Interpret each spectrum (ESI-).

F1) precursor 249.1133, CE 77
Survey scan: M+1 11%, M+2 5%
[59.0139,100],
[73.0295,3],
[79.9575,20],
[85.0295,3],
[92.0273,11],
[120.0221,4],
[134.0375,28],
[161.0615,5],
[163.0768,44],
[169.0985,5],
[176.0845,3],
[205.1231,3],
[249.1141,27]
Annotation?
Fragment formulas: 163.0768 C10H11O2-, 161.0615 C10H9O2-, 59.0139 C2H3O2-. C14H17O4-; most likely C14H18O4 as [M-H]-. No structure assigned. (p = 0.75). Elutes at 1.6 min.

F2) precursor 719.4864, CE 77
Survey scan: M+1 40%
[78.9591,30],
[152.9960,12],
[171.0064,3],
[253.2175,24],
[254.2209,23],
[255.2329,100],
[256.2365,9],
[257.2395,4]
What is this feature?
Fragments: 255.2329 C16H31O2-, 253.2175 C16H29O2-, 152.9960 C3H6O5P-, 78.9591 O3P-. PG 16:0_16:1, C38H73O10P, [M-H]-; phosphatidylglycerol (or its isomer BMP) by its class-specific fragments. Elutes at 1.6 min.

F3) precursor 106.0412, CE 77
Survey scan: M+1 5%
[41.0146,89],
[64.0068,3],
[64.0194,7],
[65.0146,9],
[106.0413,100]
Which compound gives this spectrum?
Fragments: 65.0146 C3HN2-, 64.0194 C4H2N-. C5H4N3-; most likely C5H5N3 as [M-H]-. No structure assigned. (p = 0.90). Elutes at 1.6 min.
Structure candidates for C5H5N3 [M-H]-, most likely first: 5-ethynyl-1H-imidazol-2-amine, C#Cc1cnc(N)[nH]1: 0.11; CC(CC#N)=NC#N (in silico): 0.04; not listed: 0.85

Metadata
Organism: Escherichia coli
Instrument: Thermo Orbitrap Exploris 240
Strain: clinical isolate
Dose: 4x MIC
Time: 4 h
Material: bacterial cell pellet
Dataset: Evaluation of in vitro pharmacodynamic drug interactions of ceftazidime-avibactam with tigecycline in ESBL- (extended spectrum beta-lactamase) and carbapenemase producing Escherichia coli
